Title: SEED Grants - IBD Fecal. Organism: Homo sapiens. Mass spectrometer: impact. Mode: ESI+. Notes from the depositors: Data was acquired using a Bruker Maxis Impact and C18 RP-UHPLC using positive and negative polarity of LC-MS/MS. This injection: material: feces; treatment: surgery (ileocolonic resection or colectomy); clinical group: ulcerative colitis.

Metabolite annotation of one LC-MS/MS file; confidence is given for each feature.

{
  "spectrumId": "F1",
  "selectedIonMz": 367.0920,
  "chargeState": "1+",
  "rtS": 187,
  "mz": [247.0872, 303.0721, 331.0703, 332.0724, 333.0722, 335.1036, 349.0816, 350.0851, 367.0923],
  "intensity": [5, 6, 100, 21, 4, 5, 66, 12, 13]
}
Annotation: Ion C19H15N2O6+, likely [M+H]+ of C19H14N2O6; structure open. Estimated probability 0.97.
Peaks:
- 367.0923 precursor
- 349.0816 C19H13N2O5+ (H2O lost)
- 331.0703 C19H11N2O4+ (2 H2O lost)

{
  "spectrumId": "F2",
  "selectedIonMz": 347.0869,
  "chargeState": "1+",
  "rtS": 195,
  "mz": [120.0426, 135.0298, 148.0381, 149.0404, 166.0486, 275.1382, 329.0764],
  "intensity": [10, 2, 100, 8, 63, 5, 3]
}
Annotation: Ion C16H15N2O7+, likely [M+H]+ of C16H14N2O7; structure open. Estimated probability 0.98.
Peaks:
- 166.0486 C8H8NO3+
- 148.0381 C8H6NO2+
- 120.0426 C7H6NO+

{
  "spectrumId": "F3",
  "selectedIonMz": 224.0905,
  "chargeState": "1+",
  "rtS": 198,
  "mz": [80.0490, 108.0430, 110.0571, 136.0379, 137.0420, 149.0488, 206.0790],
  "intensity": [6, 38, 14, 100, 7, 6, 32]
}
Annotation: Ion C11H14NO4+, likely [M+H]+ of C11H13NO4; structure open. Class: Benzene and substituted derivatives. Estimated probability 1.00.
Chance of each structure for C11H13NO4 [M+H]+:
- 5-(butanoylamino)-2-hydroxybenzoic acid, CCCC(=O)Nc1ccc(O)c(C(=O)O)c1, p=0.48
- 2-hydroxy-5-(2-methylpropanoylamino)benzoic acid, CC(C)C(=O)Nc1ccc(O)c(C(=O)O)c1, p=0.06
- not listed, p=0.46
Peaks:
- 206.0790 C11H12NO3+ (H2O lost)
- 136.0379 C7H6NO2+ (C4H8O2 lost)
- 108.0430 C6H6NO+
- 80.0490 C5H6N+

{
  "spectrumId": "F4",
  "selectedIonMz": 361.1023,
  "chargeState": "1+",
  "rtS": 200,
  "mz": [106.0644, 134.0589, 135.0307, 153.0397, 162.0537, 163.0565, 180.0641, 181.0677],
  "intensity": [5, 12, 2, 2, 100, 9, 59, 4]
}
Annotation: Ion C17H17N2O7+, likely [M+H]+ of C17H16N2O7; structure open. Estimated probability 0.91.
Peaks:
- 180.0641 C9H10NO3+
- 162.0537 C9H8NO2+
- 134.0589 C8H8NO+
- 106.0644 C7H8N+

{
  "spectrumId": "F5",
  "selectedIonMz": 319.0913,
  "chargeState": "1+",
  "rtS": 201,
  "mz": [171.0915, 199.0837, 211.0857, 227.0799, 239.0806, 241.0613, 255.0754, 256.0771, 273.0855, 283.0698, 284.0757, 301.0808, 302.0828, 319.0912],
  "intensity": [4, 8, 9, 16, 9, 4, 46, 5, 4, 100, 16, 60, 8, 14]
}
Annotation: Ion C15H15N2O6+, likely [M+H]+ of C15H14N2O6; structure open. Estimated probability 0.98.
Peaks:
- 319.0912 precursor
- 301.0808 C15H13N2O5+ (H2O lost)
- 283.0698 C15H11N2O4+ (2 H2O lost)
- 273.0855 C14H13N2O4+ (CH2O2 lost)
- 255.0754 C14H11N2O3+ (CH2O2 + H2O lost)
- 239.0806 C14H11N2O2+ (CH4O4 lost)
- 227.0799 C13H11N2O2+ (C2H4O4 lost)
- 211.0857 C13H11N2O+
- 199.0837 C12H11N2O+

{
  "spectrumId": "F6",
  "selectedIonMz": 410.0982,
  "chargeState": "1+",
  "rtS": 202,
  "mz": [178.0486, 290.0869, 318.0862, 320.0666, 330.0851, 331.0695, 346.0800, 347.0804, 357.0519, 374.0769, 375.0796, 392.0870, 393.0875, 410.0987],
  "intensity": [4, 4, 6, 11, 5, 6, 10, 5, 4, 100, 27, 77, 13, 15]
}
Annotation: Ion C20H16N3O7+, likely [M+H]+ of C20H15N3O7; structure open. Estimated probability 0.97.
Peaks:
- 410.0987 precursor
- 392.0870 C20H14N3O6+ (H2O lost)
- 374.0769 C20H12N3O5+ (2 H2O lost)
- 346.0800 C19H12N3O4+ (CH2O2 + H2O lost)
- 331.0695 C19H11N2O4+ (CH5NO3 lost)
- 330.0851 C19H12N3O3+ (CH4O4 lost)
- 320.0666 C17H10N3O4+ (C3H6O3 lost)
- 318.0862 C18H12N3O3+ (C2H4O4 lost)
- 178.0486 C9H8NO3+

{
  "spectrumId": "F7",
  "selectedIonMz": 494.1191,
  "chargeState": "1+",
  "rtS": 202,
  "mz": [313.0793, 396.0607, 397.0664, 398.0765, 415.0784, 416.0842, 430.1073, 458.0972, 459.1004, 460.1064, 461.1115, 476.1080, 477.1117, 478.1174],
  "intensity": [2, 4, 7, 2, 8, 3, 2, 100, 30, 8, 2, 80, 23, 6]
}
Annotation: Level 4: C23H15F3N7O3+.
Peaks:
- 476.1080 C23H13F3N7O2+ (H2O lost)
- 458.0972 C23H11F3N7O+ (2 H2O lost)

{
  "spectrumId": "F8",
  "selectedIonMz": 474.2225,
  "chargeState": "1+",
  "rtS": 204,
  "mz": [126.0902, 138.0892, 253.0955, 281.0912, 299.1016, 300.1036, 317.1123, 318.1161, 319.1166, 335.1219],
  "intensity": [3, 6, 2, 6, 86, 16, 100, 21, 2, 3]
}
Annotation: The ion is C24H32N3O7+. Estimated probability 0.96.
Peaks:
- 299.1016 C16H15N2O4+
- 281.0912 C16H13N2O3+
- 138.0892 C8H12NO+

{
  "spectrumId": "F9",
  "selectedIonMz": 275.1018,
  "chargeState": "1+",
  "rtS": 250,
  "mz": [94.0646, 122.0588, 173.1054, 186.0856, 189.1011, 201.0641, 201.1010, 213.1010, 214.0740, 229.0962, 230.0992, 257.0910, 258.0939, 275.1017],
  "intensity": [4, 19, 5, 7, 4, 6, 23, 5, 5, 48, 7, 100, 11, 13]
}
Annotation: Ion C14H15N2O4+, likely [M+H]+ of C14H14N2O4; structure open. Class: Pyridines and derivatives. Estimated probability 0.96.
Peaks:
- 275.1017 precursor
- 257.0910 C14H13N2O3+ (H2O lost)
- 229.0962 C13H13N2O2+ (CH2O2 lost)
- 213.1010 C13H13N2O+ (CH2O3 lost)
- 201.1010 C12H13N2O+ (C2H2O3 lost)
- 201.0641 C11H9N2O2+ (C3H6O2 lost)
- 189.1011 C11H13N2O+ (C3H2O3 lost)
- 173.1054 C11H13N2+
- 122.0588 C7H8NO+

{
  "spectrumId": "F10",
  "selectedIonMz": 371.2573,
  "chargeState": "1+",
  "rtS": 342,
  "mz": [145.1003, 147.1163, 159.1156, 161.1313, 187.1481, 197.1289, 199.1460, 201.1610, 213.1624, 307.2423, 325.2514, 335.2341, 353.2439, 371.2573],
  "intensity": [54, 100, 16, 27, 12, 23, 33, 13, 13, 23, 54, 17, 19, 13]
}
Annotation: The ion is C24H35O3+. Class: Steroids and steroid derivatives. Estimated probability 1.00.
Peaks:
- 371.2573 precursor
- 353.2439 C24H33O2+ (H2O lost)
- 335.2341 C24H31O+ (2 H2O lost)
- 325.2514 C23H33O+ (CH2O2 lost)
- 307.2423 C23H31+ (CH2O2 + H2O lost)
- 213.1624 C16H21+
- 201.1610 C15H21+
- 199.1460 C15H19+
- 187.1481 C14H19+
- 161.1313 C12H17+
- 159.1156 C12H15+
- 147.1163 C11H15+
- 145.1003 C11H13+

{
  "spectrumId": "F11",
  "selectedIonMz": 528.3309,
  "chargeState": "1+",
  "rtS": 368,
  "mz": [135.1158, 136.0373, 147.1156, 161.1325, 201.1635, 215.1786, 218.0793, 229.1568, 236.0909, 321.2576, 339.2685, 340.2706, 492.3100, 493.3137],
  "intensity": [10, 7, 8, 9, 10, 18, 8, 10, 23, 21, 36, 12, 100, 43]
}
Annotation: Ion C31H46NO6+, likely [M+H]+ of C31H45NO6; structure open. Class: Steroids and steroid derivatives. Estimated probability 0.97.
Chance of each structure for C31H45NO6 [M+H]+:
- CC(CCC(=O)Nc1ccc(O)c(C(=O)O)c1)C1CCC2C3CCC4CC(O)CCC4(C)C3CC(O)C12C (in silico), p=0.18
- CC(CCC(=O)Nc1ccc(O)c(C(=O)O)c1)C1CCC2C3C(O)CC4CC(O)CCC4(C)C3CCC12C, p=0.06
- not listed, p=0.76
Peaks:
- 492.3100 C31H42NO4+ (2 H2O lost)
- 339.2685 C24H35O+
- 321.2576 C24H33+
- 236.0909 C12H14NO4+
- 229.1568 C16H21O+
- 218.0793 C12H12NO3+
- 215.1786 C16H23+
- 201.1635 C15H21+
- 161.1325 C12H17+
- 147.1156 C11H15+
- 136.0373 C7H6NO2+
- 135.1158 C10H15+

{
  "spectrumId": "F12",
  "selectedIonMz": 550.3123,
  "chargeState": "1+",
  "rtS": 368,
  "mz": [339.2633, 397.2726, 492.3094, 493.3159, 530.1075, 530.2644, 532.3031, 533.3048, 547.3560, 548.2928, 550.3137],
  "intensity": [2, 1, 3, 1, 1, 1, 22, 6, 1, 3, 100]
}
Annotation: Ion C31H45NNaO6+, likely [M+Na]+ of C31H45NO6; structure open. Class: Steroids and steroid derivatives. Estimated probability 0.96.
Chance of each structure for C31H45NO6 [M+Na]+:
- CC(CCC(=O)Nc1ccc(O)c(C(=O)O)c1)C1CCC2C3CCC4CC(O)CCC4(C)C3CC(O)C12C (in silico), p=0.14
- CC(CCC(=O)Nc1ccc(O)c(C(=O)O)c1)C1CCC2C3C(O)CC4CC(O)CCC4(C)C3CCC12C, p=0.10
- not listed, p=0.76
Peaks:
- 550.3137 precursor
- 532.3031 C31H43NNaO5+ (H2O lost)
- 492.3094 C31H42NO4+ (H3NaO2 lost)
- 397.2726 C26H37O3+

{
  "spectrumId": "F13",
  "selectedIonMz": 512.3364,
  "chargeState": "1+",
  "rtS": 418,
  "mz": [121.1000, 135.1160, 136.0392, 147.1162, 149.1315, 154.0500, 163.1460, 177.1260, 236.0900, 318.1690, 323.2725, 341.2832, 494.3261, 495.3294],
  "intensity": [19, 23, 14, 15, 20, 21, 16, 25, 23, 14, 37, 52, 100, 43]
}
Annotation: The ion is C31H46NO5+. Class: Steroids and steroid derivatives. Estimated probability 0.98.
Peaks:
- 494.3261 C31H44NO4+ (H2O lost)
- 341.2832 C24H37O+
- 323.2725 C24H35+
- 318.1690 C18H24NO4+
- 236.0900 C12H14NO4+
- 177.1260 C12H17O+
- 163.1460 C12H19+
- 154.0500 C7H8NO3+
- 149.1315 C11H17+
- 147.1162 C11H15+
- 136.0392 C7H6NO2+
- 135.1160 C10H15+
- 121.1000 C9H13+
